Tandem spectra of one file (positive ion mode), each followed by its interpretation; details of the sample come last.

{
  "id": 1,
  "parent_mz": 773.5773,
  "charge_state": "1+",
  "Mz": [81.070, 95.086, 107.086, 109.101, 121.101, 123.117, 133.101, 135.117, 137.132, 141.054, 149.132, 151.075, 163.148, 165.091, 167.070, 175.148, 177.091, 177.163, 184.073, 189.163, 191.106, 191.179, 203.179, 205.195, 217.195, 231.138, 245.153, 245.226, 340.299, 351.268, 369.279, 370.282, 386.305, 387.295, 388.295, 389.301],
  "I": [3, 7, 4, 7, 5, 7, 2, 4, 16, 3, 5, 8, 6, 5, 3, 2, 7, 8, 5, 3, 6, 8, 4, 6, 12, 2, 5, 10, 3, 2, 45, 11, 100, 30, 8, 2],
  "assignment": ["", "C7H11+", "", "C8H13+", "", "", "", "", "", "", "C11H17+", "C9H11O2+", "C12H19+", "C10H13O2+", "", "", "C11H13O2+", "C13H21+", "", "", "C12H15O2+", "C14H23+", "", "C15H25+", "C16H25+", "", "C16H21O2+", "C18H29+", "", "", "C25H37O2+", "", "", "", "", ""]
}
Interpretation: Ion formula C50H77O6+; adduct and structure open. Confidence 0.97. Eluted at 15.7 min.

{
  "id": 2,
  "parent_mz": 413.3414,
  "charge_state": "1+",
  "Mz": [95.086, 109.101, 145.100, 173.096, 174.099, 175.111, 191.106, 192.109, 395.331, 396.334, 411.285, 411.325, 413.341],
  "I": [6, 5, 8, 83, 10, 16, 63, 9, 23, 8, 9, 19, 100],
  "assignment": ["C7H11+", "C8H13+", "C11H13+", "C12H13O+", "", "C12H15O+", "C12H15O2+", "", "C28H43O+", "", "", "", "C28H45O2+ precursor"]
}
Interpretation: Likely formula C28H44O2 ([M+H]+, ion C28H45O2+). Class: Steroids and steroid derivatives. Confidence 0.98. Eluted at 15.7 min.
Ranked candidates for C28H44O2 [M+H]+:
- CC(C)C(C)CCC(C)C1CCC2C3=C(CCC21C)C1(C)CCC(O)CC1=CC3=O (in silico), p=0.20
- other, p=0.80

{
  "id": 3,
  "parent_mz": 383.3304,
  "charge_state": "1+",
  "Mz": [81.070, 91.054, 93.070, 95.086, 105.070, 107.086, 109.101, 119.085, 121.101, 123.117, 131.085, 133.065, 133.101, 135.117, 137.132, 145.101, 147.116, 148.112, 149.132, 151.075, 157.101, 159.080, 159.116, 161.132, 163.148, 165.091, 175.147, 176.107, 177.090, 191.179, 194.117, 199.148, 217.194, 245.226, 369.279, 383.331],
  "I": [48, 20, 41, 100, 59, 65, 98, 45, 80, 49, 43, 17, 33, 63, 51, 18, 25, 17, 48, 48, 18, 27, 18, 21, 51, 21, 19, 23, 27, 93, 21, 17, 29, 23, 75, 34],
  "assignment": ["C6H9+", "C7H7+", "C7H9+", "C7H11+", "C8H9+", "C8H11+", "C8H13+", "C9H11+", "", "", "C10H11+", "C9H9O+", "C10H13+", "", "", "C11H13+", "C11H15+", "", "C11H17+", "", "C12H13+", "C11H11O+", "C12H15+", "C12H17+", "C12H19+", "", "C13H19+", "", "", "C14H23+", "", "C15H19+", "C16H25+", "C18H29+", "", "C27H43O+ precursor"]
}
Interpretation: Ion formula C27H43O+; adduct and structure open. Confidence 0.97. Eluted at 15.7 min.

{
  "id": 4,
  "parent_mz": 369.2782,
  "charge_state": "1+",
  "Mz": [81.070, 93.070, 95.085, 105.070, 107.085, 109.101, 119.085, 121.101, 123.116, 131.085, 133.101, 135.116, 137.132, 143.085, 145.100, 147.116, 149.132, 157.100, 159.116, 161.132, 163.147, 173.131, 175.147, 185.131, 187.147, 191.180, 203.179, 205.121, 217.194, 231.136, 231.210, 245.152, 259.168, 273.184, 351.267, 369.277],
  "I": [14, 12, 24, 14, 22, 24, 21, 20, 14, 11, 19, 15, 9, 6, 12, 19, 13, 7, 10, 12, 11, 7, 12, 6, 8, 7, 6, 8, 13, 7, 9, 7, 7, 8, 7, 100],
  "assignment": ["C6H9+", "C7H9+", "C7H11+", "C8H9+", "C8H11+", "C8H13+", "C9H11+", "", "", "C10H11+", "C10H13+", "", "", "C11H11+", "C11H13+", "C11H15+", "C11H17+", "C12H13+", "C12H15+", "C12H17+", "C12H19+", "C13H17+", "C13H19+", "C14H17+", "C14H19+", "C14H23+", "C15H23+", "C13H17O2+", "C16H25+", "C15H19O2+", "C17H27+", "C16H21O2+", "C17H23O2+", "C18H25O2+", "C25H35O+", "C25H37O2+ precursor"]
}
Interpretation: Ion formula C25H37O2+; adduct and structure open. Confidence 1.00. Eluted at 15.7 min.

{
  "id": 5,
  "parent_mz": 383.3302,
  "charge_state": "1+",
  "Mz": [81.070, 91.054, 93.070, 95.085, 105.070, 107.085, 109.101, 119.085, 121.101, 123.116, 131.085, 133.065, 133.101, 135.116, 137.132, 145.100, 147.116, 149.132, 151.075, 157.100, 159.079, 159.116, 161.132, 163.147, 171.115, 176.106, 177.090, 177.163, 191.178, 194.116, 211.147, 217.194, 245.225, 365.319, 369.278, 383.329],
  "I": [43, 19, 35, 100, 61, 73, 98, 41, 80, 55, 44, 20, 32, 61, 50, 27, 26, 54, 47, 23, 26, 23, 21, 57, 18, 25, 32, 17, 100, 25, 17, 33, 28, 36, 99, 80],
  "assignment": ["C6H9+", "C7H7+", "C7H9+", "C7H11+", "C8H9+", "C8H11+", "C8H13+", "C9H11+", "", "", "C10H11+", "C9H9O+", "C10H13+", "", "", "C11H13+", "C11H15+", "C11H17+", "", "C12H13+", "C11H11O+", "C12H15+", "C12H17+", "C12H19+", "C13H15+", "", "", "C13H21+", "C14H23+", "", "C16H19+", "C16H25+", "C18H29+", "C27H41+", "", "C27H43O+ precursor"]
}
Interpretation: Ion formula C27H43O+; adduct and structure open. Confidence 0.99. Eluted at 15.7 min.
Ranked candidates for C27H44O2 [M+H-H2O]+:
- CC1(C)C(O)CCC2(C)C1CCC1(C)C2CCC2C3CCCC3(C=O)CCC21C, p=0.06
- CC(=O)OC1CCC2(C)C3=C(CCC2C1(C)C)C1(C)CCC(C(C)C)C1(C)CC3, p=0.04
- other, p=0.90

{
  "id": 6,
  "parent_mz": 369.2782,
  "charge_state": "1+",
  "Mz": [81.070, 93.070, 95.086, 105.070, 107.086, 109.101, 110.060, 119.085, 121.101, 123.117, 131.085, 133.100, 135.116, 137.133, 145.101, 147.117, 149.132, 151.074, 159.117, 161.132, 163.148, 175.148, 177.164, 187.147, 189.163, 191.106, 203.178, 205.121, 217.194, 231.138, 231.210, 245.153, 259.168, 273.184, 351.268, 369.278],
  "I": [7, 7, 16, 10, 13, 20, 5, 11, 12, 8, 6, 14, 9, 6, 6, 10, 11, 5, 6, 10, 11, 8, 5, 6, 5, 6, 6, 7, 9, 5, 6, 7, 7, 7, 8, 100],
  "assignment": ["C6H9+", "C7H9+", "C7H11+", "C8H9+", "C8H11+", "C8H13+", "", "C9H11+", "", "", "C10H11+", "C10H13+", "", "", "C11H13+", "C11H15+", "C11H17+", "C9H11O2+", "C12H15+", "C12H17+", "C12H19+", "C13H19+", "C13H21+", "C14H19+", "C14H21+", "C12H15O2+", "C15H23+", "C13H17O2+", "C16H25+", "C15H19O2+", "C17H27+", "C16H21O2+", "C17H23O2+", "C18H25O2+", "C25H35O+", "C25H37O2+ precursor"]
}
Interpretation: Ion formula C25H37O2+; adduct and structure open. Confidence 1.00. Eluted at 15.8 min.

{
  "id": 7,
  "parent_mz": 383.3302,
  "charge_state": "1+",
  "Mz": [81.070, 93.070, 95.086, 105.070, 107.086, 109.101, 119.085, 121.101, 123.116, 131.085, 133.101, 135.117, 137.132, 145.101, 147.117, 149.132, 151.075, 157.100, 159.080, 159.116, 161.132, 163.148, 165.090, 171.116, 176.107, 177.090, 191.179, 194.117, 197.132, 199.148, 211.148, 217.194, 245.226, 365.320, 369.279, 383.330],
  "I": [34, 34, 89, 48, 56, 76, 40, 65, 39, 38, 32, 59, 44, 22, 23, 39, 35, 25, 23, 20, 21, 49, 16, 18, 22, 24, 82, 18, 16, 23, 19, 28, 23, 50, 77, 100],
  "assignment": ["C6H9+", "C7H9+", "C7H11+", "C8H9+", "C8H11+", "C8H13+", "C9H11+", "", "", "C10H11+", "C10H13+", "", "", "C11H13+", "C11H15+", "C11H17+", "", "C12H13+", "C11H11O+", "C12H15+", "C12H17+", "C12H19+", "", "C13H15+", "", "", "C14H23+", "", "C15H17+", "C15H19+", "C16H19+", "C16H25+", "C18H29+", "C27H41+", "", "C27H43O+ precursor"]
}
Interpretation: Ion formula C27H43O+; adduct and structure open. Confidence 0.97. Eluted at 15.8 min.
Ranked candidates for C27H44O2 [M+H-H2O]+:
- CC1(C)C(O)CCC2(C)C1CCC1(C)C2CCC2C3CCCC3(C=O)CCC21C, p=0.06
- alfacalcidol, C=C1C(=CC=C2CCCC3(C)C2CCC3C(C)CCCC(C)C)CC(O)CC1O, p=0.04
- other, p=0.90

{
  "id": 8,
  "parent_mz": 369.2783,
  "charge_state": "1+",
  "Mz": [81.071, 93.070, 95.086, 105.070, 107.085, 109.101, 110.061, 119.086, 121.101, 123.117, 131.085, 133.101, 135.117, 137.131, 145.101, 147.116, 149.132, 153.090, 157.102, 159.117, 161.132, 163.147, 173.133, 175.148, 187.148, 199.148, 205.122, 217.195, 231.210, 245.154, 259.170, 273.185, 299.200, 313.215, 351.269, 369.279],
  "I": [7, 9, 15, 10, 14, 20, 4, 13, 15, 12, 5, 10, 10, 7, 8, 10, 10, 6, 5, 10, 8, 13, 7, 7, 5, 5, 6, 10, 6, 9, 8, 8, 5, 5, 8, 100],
  "assignment": ["C6H9+", "C7H9+", "C7H11+", "C8H9+", "C8H11+", "C8H13+", "", "C9H11+", "", "", "C10H11+", "C10H13+", "", "", "C11H13+", "C11H15+", "C11H17+", "C9H13O2+", "C12H13+", "C12H15+", "C12H17+", "C12H19+", "C13H17+", "C13H19+", "C14H19+", "C15H19+", "C13H17O2+", "C16H25+", "C17H27+", "C16H21O2+", "C17H23O2+", "C18H25O2+", "C20H27O2+", "C21H29O2+", "C25H35O+", "C25H37O2+ precursor"]
}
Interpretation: Ion formula C25H37O2+; adduct and structure open. Class: Prenol lipids. Confidence 1.00. Eluted at 15.8 min.

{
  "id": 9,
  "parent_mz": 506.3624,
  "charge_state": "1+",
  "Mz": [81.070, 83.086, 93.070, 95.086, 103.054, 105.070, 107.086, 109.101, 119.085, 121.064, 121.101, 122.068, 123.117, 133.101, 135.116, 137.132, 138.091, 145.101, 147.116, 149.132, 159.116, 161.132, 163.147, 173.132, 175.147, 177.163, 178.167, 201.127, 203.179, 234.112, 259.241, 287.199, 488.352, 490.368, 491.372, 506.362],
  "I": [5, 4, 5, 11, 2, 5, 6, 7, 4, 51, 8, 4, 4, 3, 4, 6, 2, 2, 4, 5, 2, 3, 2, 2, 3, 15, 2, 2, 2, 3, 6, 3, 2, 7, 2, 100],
  "assignment": ["C6H9+", "C6H11+", "C7H9+", "C7H11+", "C8H7+", "C8H9+", "C8H11+", "C8H13+", "C9H11+", "C8H9O+", "", "", "", "C10H13+", "", "", "C8H12NO+", "C11H13+", "C11H15+", "C11H17+", "C12H15+", "C12H17+", "C12H19+", "C13H17+", "C13H19+", "C13H21+", "", "C14H17O+", "C15H23+", "C13H16NO3+", "C19H31+", "C19H27O2+", "", "", "", "C33H48NO3+ precursor"]
}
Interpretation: Ion formula probably C33H48NO3+. Confidence 0.52. Eluted at 15.9 min.

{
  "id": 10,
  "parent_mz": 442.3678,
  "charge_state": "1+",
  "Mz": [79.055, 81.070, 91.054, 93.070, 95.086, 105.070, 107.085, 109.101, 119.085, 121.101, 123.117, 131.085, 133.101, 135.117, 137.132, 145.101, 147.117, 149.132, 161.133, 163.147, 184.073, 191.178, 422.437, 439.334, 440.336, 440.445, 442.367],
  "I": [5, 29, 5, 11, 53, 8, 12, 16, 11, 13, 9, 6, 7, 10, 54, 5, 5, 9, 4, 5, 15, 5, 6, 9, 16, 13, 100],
  "assignment": ["C6H7+", "C6H9+", "C7H7+", "C7H9+", "C7H11+", "C8H9+", "C8H11+", "C8H13+", "C9H11+", "", "", "C10H11+", "C10H13+", "", "", "C11H13+", "C11H15+", "C11H17+", "C12H17+", "C12H19+", "", "C14H23+", "", "", "", "", "C29H48NO2+ precursor"]
}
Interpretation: Ion formula C29H48NO2+; adduct and structure open. Confidence 0.99. Eluted at 15.9 min.

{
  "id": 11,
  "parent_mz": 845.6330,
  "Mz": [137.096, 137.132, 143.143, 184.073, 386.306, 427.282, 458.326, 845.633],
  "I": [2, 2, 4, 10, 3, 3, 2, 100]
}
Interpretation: No confident match or formula. Eluted at 15.9 min.

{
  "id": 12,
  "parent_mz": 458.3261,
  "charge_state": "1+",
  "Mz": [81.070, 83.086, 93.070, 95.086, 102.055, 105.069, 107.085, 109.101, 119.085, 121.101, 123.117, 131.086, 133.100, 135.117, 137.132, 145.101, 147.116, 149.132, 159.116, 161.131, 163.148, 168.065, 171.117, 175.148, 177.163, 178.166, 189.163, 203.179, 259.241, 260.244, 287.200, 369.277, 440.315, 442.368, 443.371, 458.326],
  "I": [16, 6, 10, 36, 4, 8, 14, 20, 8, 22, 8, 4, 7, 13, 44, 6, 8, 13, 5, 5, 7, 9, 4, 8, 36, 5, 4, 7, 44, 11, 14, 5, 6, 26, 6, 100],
  "assignment": ["C6H9+", "C6H11+", "C7H9+", "C7H11+", "C4H8NO2+", "C8H9+", "C8H11+", "C8H13+", "C9H11+", "", "", "C10H11+", "C10H13+", "", "", "C11H13+", "C11H15+", "C11H17+", "C12H15+", "C12H17+", "C12H19+", "C8H10NO3+", "C13H15+", "C13H19+", "C13H21+", "", "C14H21+", "C15H23+", "C19H31+", "", "C19H27O2+", "C25H37O2+", "C28H42NO3+", "", "", "C28H44NO4+ precursor"]
}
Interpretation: Ion formula C28H44NO4+; adduct and structure open. Confidence 0.97. Eluted at 15.9 min.

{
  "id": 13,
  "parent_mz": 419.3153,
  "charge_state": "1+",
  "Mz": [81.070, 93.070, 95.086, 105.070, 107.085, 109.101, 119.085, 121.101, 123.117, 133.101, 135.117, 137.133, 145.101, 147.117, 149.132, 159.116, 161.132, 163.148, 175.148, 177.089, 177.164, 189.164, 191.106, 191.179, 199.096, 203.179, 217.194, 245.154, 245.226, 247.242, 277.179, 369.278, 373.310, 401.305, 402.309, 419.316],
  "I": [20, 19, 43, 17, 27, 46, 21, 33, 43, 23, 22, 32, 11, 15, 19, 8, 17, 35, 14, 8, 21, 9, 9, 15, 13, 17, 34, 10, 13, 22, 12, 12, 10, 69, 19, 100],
  "assignment": ["C6H9+", "C7H9+", "C7H11+", "C8H9+", "C8H11+", "C8H13+", "C9H11+", "", "", "C10H13+", "", "", "C11H13+", "C11H15+", "C11H17+", "C12H15+", "C12H17+", "C12H19+", "C13H19+", "C11H13O2+", "C13H21+", "C14H21+", "C12H15O2+", "C14H23+", "C10H15O4+", "C15H23+", "C16H25+", "C16H21O2+", "C18H29+", "C18H31+", "C17H25O3+", "C25H37O2+", "C25H41O2+", "C26H41O3+", "", "C26H43O4+ precursor"]
}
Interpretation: Ion formula C26H43O4+; adduct and structure open. Confidence 0.99. Eluted at 15.9 min.

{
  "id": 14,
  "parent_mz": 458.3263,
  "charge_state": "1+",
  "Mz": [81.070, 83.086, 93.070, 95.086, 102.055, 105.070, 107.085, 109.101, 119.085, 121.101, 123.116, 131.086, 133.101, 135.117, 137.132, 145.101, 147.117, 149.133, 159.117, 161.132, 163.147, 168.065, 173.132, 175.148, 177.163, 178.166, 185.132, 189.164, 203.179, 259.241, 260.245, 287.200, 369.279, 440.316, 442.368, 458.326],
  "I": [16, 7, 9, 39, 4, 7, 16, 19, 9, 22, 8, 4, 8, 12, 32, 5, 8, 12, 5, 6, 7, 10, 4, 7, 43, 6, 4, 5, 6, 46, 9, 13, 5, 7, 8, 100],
  "assignment": ["C6H9+", "C6H11+", "C7H9+", "C7H11+", "C4H8NO2+", "C8H9+", "C8H11+", "C8H13+", "C9H11+", "", "", "C10H11+", "C10H13+", "", "", "C11H13+", "C11H15+", "C11H17+", "C12H15+", "C12H17+", "C12H19+", "C8H10NO3+", "C13H17+", "C13H19+", "C13H21+", "", "C14H17+", "C14H21+", "C15H23+", "C19H31+", "", "C19H27O2+", "C25H37O2+", "C28H42NO3+", "", "C28H44NO4+ precursor"]
}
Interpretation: Ion formula C28H44NO4+; adduct and structure open. Confidence 0.97. Eluted at 15.9 min.

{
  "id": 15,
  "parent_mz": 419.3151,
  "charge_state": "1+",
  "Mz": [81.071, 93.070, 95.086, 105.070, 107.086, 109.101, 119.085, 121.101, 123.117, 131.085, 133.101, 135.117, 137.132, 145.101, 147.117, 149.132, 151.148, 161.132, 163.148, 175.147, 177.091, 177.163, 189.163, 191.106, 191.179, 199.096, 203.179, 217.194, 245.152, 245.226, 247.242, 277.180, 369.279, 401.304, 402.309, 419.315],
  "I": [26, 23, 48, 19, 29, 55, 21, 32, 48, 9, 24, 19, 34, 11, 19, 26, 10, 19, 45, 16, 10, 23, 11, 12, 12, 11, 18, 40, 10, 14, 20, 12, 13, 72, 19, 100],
  "assignment": ["C6H9+", "C7H9+", "C7H11+", "C8H9+", "C8H11+", "C8H13+", "C9H11+", "", "", "C10H11+", "C10H13+", "", "", "C11H13+", "C11H15+", "C11H17+", "C11H19+", "C12H17+", "C12H19+", "C13H19+", "C11H13O2+", "C13H21+", "C14H21+", "C12H15O2+", "C14H23+", "C10H15O4+", "C15H23+", "C16H25+", "C16H21O2+", "C18H29+", "C18H31+", "C17H25O3+", "C25H37O2+", "C26H41O3+", "", "C26H43O4+ precursor"]
}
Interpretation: Ion formula C26H43O4+; adduct and structure open. Confidence 0.99. Eluted at 15.9 min.

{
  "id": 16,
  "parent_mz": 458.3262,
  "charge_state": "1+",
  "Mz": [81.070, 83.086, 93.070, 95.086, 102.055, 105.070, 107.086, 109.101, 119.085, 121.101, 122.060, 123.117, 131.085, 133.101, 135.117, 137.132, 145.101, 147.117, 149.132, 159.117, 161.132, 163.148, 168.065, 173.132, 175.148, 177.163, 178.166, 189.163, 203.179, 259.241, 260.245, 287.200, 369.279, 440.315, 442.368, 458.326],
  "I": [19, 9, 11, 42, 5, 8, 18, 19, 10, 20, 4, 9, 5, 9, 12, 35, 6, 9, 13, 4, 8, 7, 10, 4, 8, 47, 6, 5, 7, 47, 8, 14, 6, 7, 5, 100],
  "assignment": ["C6H9+", "C6H11+", "C7H9+", "C7H11+", "C4H8NO2+", "C8H9+", "C8H11+", "C8H13+", "C9H11+", "", "C7H8NO+", "", "C10H11+", "C10H13+", "", "", "C11H13+", "C11H15+", "C11H17+", "C12H15+", "C12H17+", "C12H19+", "C8H10NO3+", "C13H17+", "C13H19+", "C13H21+", "", "C14H21+", "C15H23+", "C19H31+", "", "C19H27O2+", "C25H37O2+", "C28H42NO3+", "", "C28H44NO4+ precursor"]
}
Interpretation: Ion formula C28H44NO4+; adduct and structure open. Class: Prenol lipids. Confidence 0.97. Eluted at 15.9 min.

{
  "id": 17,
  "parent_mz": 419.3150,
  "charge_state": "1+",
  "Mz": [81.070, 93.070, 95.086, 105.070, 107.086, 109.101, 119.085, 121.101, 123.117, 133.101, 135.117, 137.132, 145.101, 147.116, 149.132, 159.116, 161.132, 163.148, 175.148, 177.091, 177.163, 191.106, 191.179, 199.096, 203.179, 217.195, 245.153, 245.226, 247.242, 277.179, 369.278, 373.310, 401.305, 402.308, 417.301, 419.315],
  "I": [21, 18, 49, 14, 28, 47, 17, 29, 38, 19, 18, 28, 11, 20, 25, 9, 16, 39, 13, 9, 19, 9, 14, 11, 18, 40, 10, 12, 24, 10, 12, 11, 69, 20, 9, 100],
  "assignment": ["C6H9+", "C7H9+", "C7H11+", "C8H9+", "C8H11+", "C8H13+", "C9H11+", "", "", "C10H13+", "", "", "C11H13+", "C11H15+", "C11H17+", "C12H15+", "C12H17+", "C12H19+", "C13H19+", "C11H13O2+", "C13H21+", "C12H15O2+", "C14H23+", "C10H15O4+", "C15H23+", "C16H25+", "C16H21O2+", "C18H29+", "C18H31+", "C17H25O3+", "C25H37O2+", "C25H41O2+", "C26H41O3+", "", "", "C26H43O4+ precursor"]
}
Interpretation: Ion formula C26H43O4+; adduct and structure open. Confidence 0.99. Eluted at 15.9 min.

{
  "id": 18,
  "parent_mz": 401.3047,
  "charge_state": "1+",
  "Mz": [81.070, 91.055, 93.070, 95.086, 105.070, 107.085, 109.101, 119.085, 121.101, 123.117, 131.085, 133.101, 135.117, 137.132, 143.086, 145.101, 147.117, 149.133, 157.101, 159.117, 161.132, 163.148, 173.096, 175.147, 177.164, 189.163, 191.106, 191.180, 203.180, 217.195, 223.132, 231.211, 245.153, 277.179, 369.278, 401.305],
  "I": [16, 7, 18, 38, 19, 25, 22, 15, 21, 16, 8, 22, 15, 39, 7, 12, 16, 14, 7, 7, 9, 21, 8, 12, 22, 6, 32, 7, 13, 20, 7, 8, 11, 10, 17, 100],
  "assignment": ["C6H9+", "", "C7H9+", "C7H11+", "C8H9+", "C8H11+", "C8H13+", "C9H11+", "", "", "C10H11+", "C10H13+", "", "", "", "C11H13+", "C11H15+", "C11H17+", "", "C12H15+", "C12H17+", "C12H19+", "C12H13O+", "C13H19+", "C13H21+", "C14H21+", "C12H15O2+", "", "C15H23+", "C16H25+", "C13H19O3+", "", "", "", "", "C26H41O3+ precursor"]
}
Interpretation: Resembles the [M+H-H2O]+ spectrum of Lithocholic acid (CC(CCC(=O)O)C1CCC2C3CCC4CC(O)CCC4(C)C3CCC12C, m/z 359.2945); the precursor differs by +C2H2O. That gives C26H41O3+. The formula is firmer than the structure. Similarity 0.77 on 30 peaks. Possibly an in-source product of scan 13. Eluted at 15.9 min.

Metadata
Sample origin: Tethya (sponge)
Material: frozen sponge tissue
Method: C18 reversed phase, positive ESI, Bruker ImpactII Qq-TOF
Setting: Solomon Islands
Extract: dichloromethane-methanol (1:1)
Project: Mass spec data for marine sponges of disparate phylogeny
